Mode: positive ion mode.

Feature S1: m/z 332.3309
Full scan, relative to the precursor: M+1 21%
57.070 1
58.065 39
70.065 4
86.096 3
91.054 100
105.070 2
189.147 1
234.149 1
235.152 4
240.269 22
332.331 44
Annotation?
Composition C23H42N+; not identified further. Class: Benzene and substituted derivatives. RT = 1.5 min Energy setting: 50.
Peak formulas, by exact mass: m/z 332.331 C23H42N+ precursor; m/z 240.269 C16H34N+ (C7H8 lost); m/z 91.054 C7H7+; m/z 70.065 C4H8N+; m/z 58.065 C3H8N+

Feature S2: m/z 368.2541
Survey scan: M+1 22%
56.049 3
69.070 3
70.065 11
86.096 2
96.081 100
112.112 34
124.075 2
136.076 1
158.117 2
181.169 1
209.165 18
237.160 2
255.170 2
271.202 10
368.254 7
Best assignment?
C19H34N3O4+; most likely C19H33N3O4 as [M+H]+. No structure assigned. Class: Carboxylic acids and derivatives. RT = 1.5 min Energy setting: 50.
Peak formulas, by exact mass: m/z 368.254 C19H34N3O4+ precursor; m/z 271.202 C14H27N2O3+ (C5H7NO lost); m/z 209.165 C12H21N2O+; m/z 112.112 C7H14N+; m/z 96.081 C6H10N+; m/z 70.065 C4H8N+

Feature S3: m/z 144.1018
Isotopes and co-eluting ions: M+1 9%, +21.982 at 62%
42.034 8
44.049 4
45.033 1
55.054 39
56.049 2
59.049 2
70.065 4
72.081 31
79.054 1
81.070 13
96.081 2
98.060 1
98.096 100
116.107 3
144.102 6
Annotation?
Composition C7H14NO2+; not identified further. RT = 1.5 min Energy setting: 50.
Peak formulas, by exact mass: m/z 144.102 C7H14NO2+ precursor; m/z 98.096 C6H12N+ (CH2O2 lost); m/z 81.070 C6H9+ (CH5NO2 lost); m/z 72.081 C4H10N+ (C3H4O2 lost); m/z 70.065 C4H8N+ (C3H6O2 lost); m/z 55.054 C4H7+ (C3H7NO2 lost); m/z 42.034 C2H4N+

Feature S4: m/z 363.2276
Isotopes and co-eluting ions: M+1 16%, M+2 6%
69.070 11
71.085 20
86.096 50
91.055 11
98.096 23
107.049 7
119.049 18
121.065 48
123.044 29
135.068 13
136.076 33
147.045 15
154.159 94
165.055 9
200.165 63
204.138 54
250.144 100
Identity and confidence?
C20H31N2O4+; most likely C20H30N2O4 as [M+H]+. No structure assigned. Class: Carboxylic acids and derivatives. RT = 1.5 min Energy setting: 50.
Chance of each structure for C20H30N2O4 [M+H]+: CC(C)CC1NC(CC(C)C)N(C(Cc2ccc(O)cc2)C(=O)O)C1=O (in silico) 0.09; CCC(C)C1NC(CC(C)C)N(C(Cc2ccc(O)cc2)C(=O)O)C1=O (in silico) 0.03; something else 0.88
Peak formulas, by exact mass: m/z 250.144 C14H20NO3+; m/z 204.138 C13H18NO+; m/z 200.165 C11H22NO2+; m/z 165.055 C9H9O3+; m/z 154.159 C10H20N+; m/z 147.045 C9H7O2+; m/z 136.076 C8H10NO+; m/z 135.068 C8H9NO+•; m/z 123.044 C7H7O2+; m/z 121.065 C8H9O+; m/z 119.049 C8H7O+; m/z 107.049 C7H7O+; m/z 98.096 C6H12N+; m/z 91.055 C7H7+; m/z 86.096 C5H12N+; m/z 71.085 C5H11+; m/z 69.070 C5H9+

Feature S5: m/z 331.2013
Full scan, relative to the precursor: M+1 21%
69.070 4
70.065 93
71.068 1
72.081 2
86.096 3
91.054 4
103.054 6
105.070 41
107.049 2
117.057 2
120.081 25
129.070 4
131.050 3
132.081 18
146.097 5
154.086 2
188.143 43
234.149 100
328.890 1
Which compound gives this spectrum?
Composition C19H27N2O3+; not identified further. Class: Carboxylic acids and derivatives. RT = 1.5 min Energy setting: 50.
Peak formulas, by exact mass: m/z 234.149 C14H20NO2+ (C5H7NO lost); m/z 188.143 C13H18N+; m/z 146.097 C10H12N+; m/z 132.081 C9H10N+; m/z 120.081 C8H10N+; m/z 105.070 C8H9+; m/z 103.054 C8H7+; m/z 70.065 C4H8N+

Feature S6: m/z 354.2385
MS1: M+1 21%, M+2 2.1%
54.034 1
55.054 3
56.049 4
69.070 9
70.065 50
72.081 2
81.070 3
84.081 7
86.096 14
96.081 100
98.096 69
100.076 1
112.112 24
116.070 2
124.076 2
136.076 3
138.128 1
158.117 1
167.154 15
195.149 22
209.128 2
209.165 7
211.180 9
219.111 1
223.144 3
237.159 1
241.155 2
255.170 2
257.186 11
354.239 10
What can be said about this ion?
C18H32N3O4+; most likely C18H31N3O4 as [M+H]+. No structure assigned. RT = 1.5 min Energy setting: 50.
Peak formulas, by exact mass: m/z 354.239 C18H32N3O4+ precursor; m/z 257.186 C13H25N2O3+ (C5H7NO lost); m/z 211.180 C12H23N2O+; m/z 209.165 C12H21N2O+; m/z 195.149 C11H19N2O+; m/z 167.154 C10H19N2+; m/z 112.112 C7H14N+; m/z 98.096 C6H12N+; m/z 96.081 C6H10N+; m/z 86.096 C5H12N+; m/z 84.081 C5H10N+; m/z 70.065 C4H8N+; m/z 69.070 C5H9+; m/z 56.049 C3H6N+

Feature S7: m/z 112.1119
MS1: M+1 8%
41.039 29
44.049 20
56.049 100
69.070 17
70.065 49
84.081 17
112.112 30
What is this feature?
Composition C7H14N+; not identified further. RT = 1.6 min Energy setting: 50.
Peak formulas, by exact mass: m/z 112.112 C7H14N+ precursor; m/z 84.081 C5H10N+ (C2H4 lost); m/z 70.065 C4H8N+ (C3H6 lost); m/z 69.070 C5H9+ (C2H5N lost); m/z 56.049 C3H6N+ (C4H8 lost); m/z 44.049 C2H6N+ (C5H8 lost); m/z 41.039 C3H5+ (C4H9N lost)

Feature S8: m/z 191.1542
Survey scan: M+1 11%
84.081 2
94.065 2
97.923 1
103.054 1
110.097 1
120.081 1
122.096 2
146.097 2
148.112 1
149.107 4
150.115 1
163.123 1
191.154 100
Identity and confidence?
Composition C12H19N2+; not identified further. RT = 1.6 min Energy setting: 50.
Peak formulas, by exact mass: m/z 191.154 C12H19N2+ precursor; m/z 163.123 C10H15N2+ (C2H4 lost); m/z 150.115 C9H14N2+•; m/z 149.107 C9H13N2+ (C3H6 lost); m/z 148.112 C10H14N+ (C2H5N lost); m/z 146.097 C10H12N+ (C2H7N lost); m/z 122.096 C8H12N+ (C4H7N lost); m/z 120.081 C8H10N+ (C4H9N lost); m/z 110.097 C7H12N+ (C5H7N lost); m/z 103.054 C8H7+ (C4H12N2 lost); m/z 94.065 C6H8N+ (C6H11N lost); m/z 84.081 C5H10N+

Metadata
Instrument: Thermo Orbitrap Exploris 240
Run type: pooled QC
Run details: material: Bacterial cells
Study: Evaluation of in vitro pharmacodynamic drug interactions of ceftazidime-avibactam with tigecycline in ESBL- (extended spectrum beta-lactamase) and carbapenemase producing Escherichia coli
